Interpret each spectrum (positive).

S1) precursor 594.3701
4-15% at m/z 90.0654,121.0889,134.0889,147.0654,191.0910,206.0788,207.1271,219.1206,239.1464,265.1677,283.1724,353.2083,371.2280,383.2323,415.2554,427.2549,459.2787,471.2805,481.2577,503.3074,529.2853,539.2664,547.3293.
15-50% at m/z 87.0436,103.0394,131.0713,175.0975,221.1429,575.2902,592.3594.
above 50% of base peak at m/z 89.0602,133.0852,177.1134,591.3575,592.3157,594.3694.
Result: Ion formula C25H56NO14+; adduct and structure open. Class: Organooxygen compounds. (p = 0.93). It comes off at 2.9 min.
Peaks:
  87.0436 = C4H7O2+
  89.0602 = C4H9O2+
  103.0394 = C4H7O3+
  147.0654 = C6H11O4+
  191.0910 = C8H15O5+
  265.1677 = C15H23NO3+•
  371.2280 = C16H35O9+
  415.2554 = C18H39O10+
  459.2787 = C20H43O11+
  547.3293 = C24H51O13+ (CH5NO lost)
  594.3694 = precursor

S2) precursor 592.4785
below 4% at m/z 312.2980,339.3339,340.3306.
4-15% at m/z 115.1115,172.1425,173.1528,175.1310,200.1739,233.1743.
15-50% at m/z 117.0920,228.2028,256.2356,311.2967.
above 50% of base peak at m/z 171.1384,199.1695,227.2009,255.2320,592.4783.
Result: Ion formula C32H66NO8+; adduct and structure open. Another ion of the same compound would help confirm this. (p = 0.90). It comes off at 8.7 min.
Peaks:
  115.1115 = C7H15O+
  171.1384 = C10H19O2+
  173.1528 = C10H21O2+
  199.1695 = C12H23O2+
  227.2009 = C14H27O2+
  233.1743 = C12H25O4+
  255.2320 = C16H31O2+
  592.4783 = precursor

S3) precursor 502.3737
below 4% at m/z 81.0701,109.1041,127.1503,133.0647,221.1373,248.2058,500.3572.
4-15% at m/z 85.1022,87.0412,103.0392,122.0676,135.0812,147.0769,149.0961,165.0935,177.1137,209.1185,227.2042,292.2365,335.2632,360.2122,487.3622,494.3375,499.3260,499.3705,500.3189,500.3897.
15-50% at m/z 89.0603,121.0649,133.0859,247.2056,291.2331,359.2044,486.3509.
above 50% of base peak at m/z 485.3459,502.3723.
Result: C27H52NO7+; most likely C27H48O7 as [M+NH4]+. No structure assigned. (p = 0.93). It comes off at 6.4 min.
Peaks:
  103.0392 = C4H7O3+
  121.0649 = C8H9O+
  135.0812 = C9H11O+
  149.0961 = C10H13O+
  247.2056 = C17H27O+
  359.2044 = C18H31O7+
  485.3459 = C27H49O7+ (NH3 lost)
  502.3723 = precursor
Chance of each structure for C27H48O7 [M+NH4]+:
  0.36 CCCCCCC(C)(C)c1ccc(OCCOCCOCCOCCOCCOCCO)cc1
  0.13 CCCCCCCCCc1ccc(OCCOCCOCCOCCOCCOCCO)cc1
  0.04 CCC(C)CCC(CC)c1ccc(OCCOCCOCCOCCOCCOCCO)cc1
  0.47 none of these

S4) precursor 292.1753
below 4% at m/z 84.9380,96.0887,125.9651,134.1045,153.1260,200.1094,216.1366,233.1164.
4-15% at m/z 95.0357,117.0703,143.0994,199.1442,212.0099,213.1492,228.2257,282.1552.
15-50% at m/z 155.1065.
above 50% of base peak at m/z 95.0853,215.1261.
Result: C13H26NO6+; most likely C13H22O6 as [M+NH4]+. No structure assigned. Class: Carboxylic acids and derivatives. (p = 0.97). It comes off at 4.3 min.
Peaks:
  95.0853 = C7H11+
  117.0703 = C9H9+
  155.1065 = C9H15O2+
  213.1492 = C12H21O3+ (CH5NO3 lost)
  215.1261 = C11H19O4+ (C2H7NO2 lost)
Chance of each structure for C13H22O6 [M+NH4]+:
  0.10 2,2-bis(acetyloxymethyl)pentyl acetate, CCCC(COC(C)=O)(COC(C)=O)COC(C)=O
  0.09 CCCCC(OC(C)=O)C(COC(C)=O)OC(C)=O (in silico)
  0.03 (3,5-diacetyloxy-2,4-dimethylpentyl) acetate, CC(=O)OCC(C)C(OC(C)=O)C(C)COC(C)=O
  0.03 4,5-diacetyloxyheptan-3-yl acetate, CCC(OC(C)=O)C(OC(C)=O)C(CC)OC(C)=O
  0.75 none of these

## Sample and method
Species: Homo sapiens
Acquired on: maXis
Study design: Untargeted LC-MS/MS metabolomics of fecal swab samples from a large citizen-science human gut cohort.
Material: feces
Extract: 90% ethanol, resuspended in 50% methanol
Title: AmericanGut3K dataset
